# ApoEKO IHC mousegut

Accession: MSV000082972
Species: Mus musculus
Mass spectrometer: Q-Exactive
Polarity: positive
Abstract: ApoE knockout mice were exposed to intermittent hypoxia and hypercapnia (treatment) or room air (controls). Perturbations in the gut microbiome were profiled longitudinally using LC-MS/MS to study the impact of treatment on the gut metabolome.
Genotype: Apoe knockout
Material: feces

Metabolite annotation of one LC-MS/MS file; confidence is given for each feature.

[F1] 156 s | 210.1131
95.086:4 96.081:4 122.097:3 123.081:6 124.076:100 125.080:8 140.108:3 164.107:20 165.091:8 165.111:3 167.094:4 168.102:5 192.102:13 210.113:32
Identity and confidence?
The ion is C11H16NO3+.
Peak assignments: 95.086 C7H11+ | 96.081 C6H10N+ | 123.081 C8H11O+ | 124.076 C7H10NO+ | 164.107 C10H14NO+ | 165.091 C10H13O2+ | 168.102 C9H14NO2+ | 192.102 C11H14NO2+ | 210.113 precursor

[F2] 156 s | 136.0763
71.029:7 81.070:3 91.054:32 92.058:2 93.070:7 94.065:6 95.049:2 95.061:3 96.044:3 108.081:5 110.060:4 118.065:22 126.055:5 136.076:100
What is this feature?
The ion is C8H10NO+.
Peak assignments: 81.070 C6H9+ | 91.054 C7H7+ | 93.070 C7H9+ | 94.065 C6H8N+ | 95.049 C6H7O+ | 96.044 C5H6NO+ | 108.081 C7H10N+ | 110.060 C6H8NO+ | 118.065 C8H8N+ | 136.076 precursor

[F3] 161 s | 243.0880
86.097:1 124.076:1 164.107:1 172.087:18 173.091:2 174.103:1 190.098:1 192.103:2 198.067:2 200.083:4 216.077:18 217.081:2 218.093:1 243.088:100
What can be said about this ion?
Level 2: lumichrome | C12H10N4O2 | [M+H]+ | Cc1cc2nc3nc(O)nc(O)c3nc2cc1C.
Peak assignments: 172.087 C10H10N3+ | 198.067 C11H8N3O+ | 200.083 C11H10N3O+ | 216.077 C11H10N3O2+ | 243.088 precursor

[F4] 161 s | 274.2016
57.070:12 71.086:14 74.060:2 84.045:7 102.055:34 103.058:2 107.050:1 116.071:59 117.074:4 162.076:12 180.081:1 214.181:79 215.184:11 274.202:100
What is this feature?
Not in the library, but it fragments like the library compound (CCCCCCCCNC(CC(=O)O)C(=O)O) offset by +28.0313 = +C2H4. That gives C14H27NO4 ([M+H]+). Treat the relationship as a lead only.
Peak assignments: 57.070 C4H9+ | 71.086 C5H11+ | 84.045 C4H6NO+ | 102.055 C4H8NO2+ | 116.071 C5H10NO2+ | 162.076 C6H12NO4+ | 214.181 C12H24NO2+ | 274.202 precursor

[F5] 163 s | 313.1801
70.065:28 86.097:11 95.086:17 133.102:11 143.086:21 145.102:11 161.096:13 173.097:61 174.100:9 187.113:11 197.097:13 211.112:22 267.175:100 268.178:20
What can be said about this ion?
The ion is best explained as C20H25O3+.
Peak assignments: 95.086 C7H11+ | 133.102 C10H13+ | 143.086 C11H11+ | 145.102 C11H13+ | 161.096 C11H13O+ | 173.097 C12H13O+ | 187.113 C13H15O+ | 197.097 C14H13O+ | 211.112 C15H15O+ | 267.175 C19H23O+

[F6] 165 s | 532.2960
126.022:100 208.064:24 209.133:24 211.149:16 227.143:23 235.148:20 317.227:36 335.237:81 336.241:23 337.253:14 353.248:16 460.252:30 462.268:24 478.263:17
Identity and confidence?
Likely formula C26H45NO8S ([M+H]+, ion C26H46NO8S+). Class: Steroids and steroid derivatives.
Peak assignments: 126.022 C2H8NO3S+ | 208.064 C7H14NO4S+ | 209.133 C16H17+ | 211.149 C16H19+ | 227.143 C16H19O+ | 235.148 C18H19+ | 317.227 C24H29+ | 335.237 C24H31O+ | 337.253 C24H33O+ | 353.248 C24H33O2+ | 460.252 C26H38NO4S+ | 478.263 C26H40NO5S+
Structure candidates for C26H45NO8S [M+H]+, most likely first: CC(CCC(=O)NCCS(=O)(=O)O)C1CCC2(O)C3C(O)CC4CC(O)CC(O)C4(C)C3CCC12C: 0.04 | CC(CCC(=O)NCCS(=O)(=O)O)C1CCC2C3C(O)C(O)C4CC(O)CCC4(C)C3CC(O)C12C (in silico): 0.03 | CC(CCC(=O)NCCS(=O)(=O)O)C1C(O)CC2C3C(O)C(O)C4CC(O)CCC4(C)C3CCC21C (in silico): 0.03 | none of these: 0.90

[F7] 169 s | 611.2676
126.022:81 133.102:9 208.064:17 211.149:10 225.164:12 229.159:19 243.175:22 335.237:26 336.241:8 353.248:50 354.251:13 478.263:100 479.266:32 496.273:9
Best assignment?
Likely formula C26H43NO10S2 ([M+NH4]+, ion C26H47N2O10S2+). Class: Steroids and steroid derivatives.
Peak assignments: 126.022 C2H8NO3S+ | 133.102 C10H13+ | 208.064 C7H14NO4S+ | 211.149 C16H19+ | 225.164 C17H21+ | 229.159 C16H21O+ | 243.175 C17H23O+
Structure candidates for C26H43NO10S2 [M+NH4]+, most likely first: Taurocholenate sulfate, CC(C=CC(=O)NCCS(=O)(=O)O)C1CCC2C3C(O)CC4CC(OS(=O)(=O)O)CCC4(C)C3CC(O)C12C: 0.10 | CC(CCC(=O)NCCS(=O)(=O)O)C1CCC2C3C(OS(=O)(=O)O)CC4CC(=O)CCC4(C)C3CC(O)C12C (in silico): 0.07 | CC(CCC(=O)NCCS(=O)(=O)O)C1CCC2C3C(O)CC4CC(=O)CCC4(C)C3CC(OS(=O)(=O)O)C12C (in silico): 0.04 | none of these: 0.79

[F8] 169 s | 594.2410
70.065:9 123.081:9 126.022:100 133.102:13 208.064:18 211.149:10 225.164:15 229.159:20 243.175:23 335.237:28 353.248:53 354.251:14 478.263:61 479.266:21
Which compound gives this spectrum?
Likely formula C26H43NO10S2 ([M+H]+, ion C26H44NO10S2+). Class: Steroids and steroid derivatives.
Peak assignments: 70.065 C4H8N+ | 123.081 C8H11O+ | 126.022 C2H8NO3S+ | 133.102 C10H13+ | 208.064 C7H14NO4S+ | 211.149 C16H19+ | 225.164 C17H21+ | 229.159 C16H21O+ | 243.175 C17H23O+ | 335.237 C24H31O+ | 353.248 C24H33O2+
Structure candidates for C26H43NO10S2 [M+H]+, most likely first: CC(CCC(=O)NCCS(=O)(=O)O)C1CCC2C3C(OS(=O)(=O)O)CC4CC(=O)CCC4(C)C3CC(O)C12C (in silico): 0.08 | CC(CCC(=O)NCCS(=O)(=O)O)C1CCC2C3C(O)C=C4CC(OS(=O)(=O)O)CCC4(C)C3CC(O)C12C: 0.07 | CC(CCC(=O)NCCS(=O)(=O)O)C1CCC2C3C(O)CC4CC(=O)CCC4(C)C3CC(OS(=O)(=O)O)C12C (in silico): 0.06 | none of these: 0.79

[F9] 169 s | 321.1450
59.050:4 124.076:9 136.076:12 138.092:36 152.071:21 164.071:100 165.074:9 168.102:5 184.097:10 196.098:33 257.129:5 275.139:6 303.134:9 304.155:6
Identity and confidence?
The ion is C16H21N2O5+.
Peak assignments: 59.050 C3H7O+ | 124.076 C7H10NO+ | 136.076 C8H10NO+ | 138.092 C8H12NO+ | 152.071 C8H10NO2+ | 164.071 C9H10NO2+ | 168.102 C9H14NO2+ | 184.097 C9H14NO3+ | 196.098 C10H14NO3+ | 257.129 C15H17N2O2+ | 275.139 C15H19N2O3+ | 303.134 C16H19N2O4+

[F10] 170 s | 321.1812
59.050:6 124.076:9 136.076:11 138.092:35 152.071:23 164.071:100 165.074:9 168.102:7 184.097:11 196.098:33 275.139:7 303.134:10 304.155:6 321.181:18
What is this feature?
Level 4: C17H25N2O4+.
Peak assignments: 59.050 C3H7O+ | 124.076 C7H10NO+ | 136.076 C8H10NO+ | 138.092 C8H12NO+ | 152.071 C8H10NO2+ | 164.071 C9H10NO2+ | 168.102 C9H14NO2+ | 184.097 C9H14NO3+ | 196.098 C10H14NO3+ | 275.139 C15H19N2O3+ | 304.155 C17H22NO4+ | 321.181 precursor

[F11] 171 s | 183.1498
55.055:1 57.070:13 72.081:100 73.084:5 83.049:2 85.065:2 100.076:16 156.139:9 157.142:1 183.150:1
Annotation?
The ion is C10H19N2O+.
Peak assignments: 57.070 C4H9+ | 72.081 C4H10N+ | 100.076 C5H10NO+ | 156.139 C9H18NO+ | 183.150 precursor

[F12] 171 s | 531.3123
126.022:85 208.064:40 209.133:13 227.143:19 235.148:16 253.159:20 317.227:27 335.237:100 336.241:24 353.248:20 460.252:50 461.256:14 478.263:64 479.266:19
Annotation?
Likely formula C26H43NO7S ([M+NH4]+, ion C26H47N2O7S+). Class: Steroids and steroid derivatives.
Peak assignments: 126.022 C2H8NO3S+ | 208.064 C7H14NO4S+ | 227.143 C16H19O+ | 460.252 C26H38NO4S+ | 478.263 C26H40NO5S+
Structure candidates for C26H43NO7S [M+NH4]+, most likely first: 7-oxo-taurodeoxycholate, CC(CCC(=O)NCCS(=O)(=O)O)C1CCC2C3C(=O)CC4CC(O)CCC4(C)C3CC(O)C12C: 0.44 | none of these: 0.56

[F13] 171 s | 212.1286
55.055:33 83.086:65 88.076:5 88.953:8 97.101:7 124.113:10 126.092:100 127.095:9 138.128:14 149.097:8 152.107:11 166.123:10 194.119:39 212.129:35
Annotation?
The ion is C11H18NO3+.
Peak assignments: 55.055 C4H7+ | 83.086 C6H11+ | 88.076 C4H10NO+ | 97.101 C7H13+ | 124.113 C8H14N+ | 126.092 C7H12NO+ | 138.128 C9H16N+ | 149.097 C10H13O+ | 152.107 C9H14NO+ | 166.123 C10H16NO+ | 194.119 C11H16NO2+ | 212.129 precursor

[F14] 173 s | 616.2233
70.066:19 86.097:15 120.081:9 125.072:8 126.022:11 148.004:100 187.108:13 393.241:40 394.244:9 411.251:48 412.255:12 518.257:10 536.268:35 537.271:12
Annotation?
Likely formula C26H43NO10S2 ([M+Na]+, ion C26H43NNaO10S2+). Class: Steroids and steroid derivatives.
Peak assignments: 70.066 C4H8N+ | 86.097 C5H12N+ | 120.081 C8H10N+ | 126.022 C2H8NO3S+ | 148.004 C2H7NNaO3S+ | 411.251 C24H36NaO4+ | 518.257 C26H41NNaO6S+ | 536.268 C26H43NNaO7S+

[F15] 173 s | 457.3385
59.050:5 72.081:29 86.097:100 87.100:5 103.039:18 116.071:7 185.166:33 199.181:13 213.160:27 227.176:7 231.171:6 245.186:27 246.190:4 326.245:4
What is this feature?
Likely formula C23H44N4O5 ([M+H]+, ion C23H45N4O5+).
Peak assignments: 59.050 C3H7O+ | 72.081 C4H10N+ | 86.097 C5H12N+ | 103.039 C4H7O3+ | 116.071 C5H10NO2+ | 185.166 C10H21N2O+ | 199.181 C11H23N2O+ | 213.160 C11H21N2O2+ | 227.176 C12H23N2O2+ | 231.171 C11H23N2O3+ | 245.186 C12H25N2O3+ | 326.245 C17H32N3O3+

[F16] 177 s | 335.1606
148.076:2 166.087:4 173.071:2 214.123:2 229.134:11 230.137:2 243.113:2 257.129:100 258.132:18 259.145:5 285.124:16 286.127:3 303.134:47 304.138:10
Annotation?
Likely formula C17H22N2O5 ([M+H]+, ion C17H23N2O5+).
Peak assignments: 166.087 C9H12NO2+ | 229.134 C14H17N2O+ | 257.129 C15H17N2O2+ | 259.145 C15H19N2O2+ | 285.124 C16H17N2O3+ | 303.134 C16H19N2O4+

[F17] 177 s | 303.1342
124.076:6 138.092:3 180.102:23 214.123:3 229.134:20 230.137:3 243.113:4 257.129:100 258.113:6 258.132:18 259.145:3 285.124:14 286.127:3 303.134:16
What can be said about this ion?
The ion is C16H19N2O4+.
Peak assignments: 124.076 C7H10NO+ | 180.102 C10H14NO2+ | 229.134 C14H17N2O+ | 257.129 C15H17N2O2+ | 258.113 C15H16NO3+ | 285.124 C16H17N2O3+ | 303.134 precursor

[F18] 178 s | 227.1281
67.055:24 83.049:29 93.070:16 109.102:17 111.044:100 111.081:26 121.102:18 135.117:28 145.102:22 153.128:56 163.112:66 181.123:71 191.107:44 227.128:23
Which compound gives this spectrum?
Precursor ion composition C12H19O4+; no structure assigned.
Peak assignments: 67.055 C5H7+ | 83.049 C5H7O+ | 93.070 C7H9+ | 109.102 C8H13+ | 111.044 C6H7O2+ | 111.081 C7H11O+ | 121.102 C9H13+ | 135.117 C10H15+ | 145.102 C11H13+ | 153.128 C10H17O+ | 163.112 C11H15O+ | 181.123 C11H17O2+ | 191.107 C12H15O2+ | 227.128 precursor

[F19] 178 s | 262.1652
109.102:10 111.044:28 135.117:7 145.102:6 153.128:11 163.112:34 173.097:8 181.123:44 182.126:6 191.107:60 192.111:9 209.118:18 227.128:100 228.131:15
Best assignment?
Likely formula C12H20O5 ([M+NH4]+, ion C12H24NO5+).
Peak assignments: 109.102 C8H13+ | 111.044 C6H7O2+ | 135.117 C10H15+ | 145.102 C11H13+ | 153.128 C10H17O+ | 163.112 C11H15O+ | 173.097 C12H13O+ | 181.123 C11H17O2+ | 191.107 C12H15O2+ | 209.118 C12H17O3+ | 227.128 C12H19O4+
Structure candidates for C12H20O5 [M+NH4]+, most likely first: 4-Oxododecanedioic acid, O=C(O)CCCCCCCC(=O)CCC(=O)O: 0.30 | 6-Oxododecanedioic acid, O=C(O)CCCCCC(=O)CCCCC(=O)O: 0.04 | none of these: 0.66

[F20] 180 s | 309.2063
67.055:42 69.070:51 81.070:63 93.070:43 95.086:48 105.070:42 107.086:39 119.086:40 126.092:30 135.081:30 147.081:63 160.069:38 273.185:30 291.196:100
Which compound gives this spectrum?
The ion is C18H29O4+.
Peak assignments: 67.055 C5H7+ | 69.070 C5H9+ | 81.070 C6H9+ | 93.070 C7H9+ | 95.086 C7H11+ | 105.070 C8H9+ | 107.086 C8H11+ | 119.086 C9H11+ | 135.081 C9H11O+ | 147.081 C10H11O+ | 273.185 C18H25O2+ | 291.196 C18H27O3+
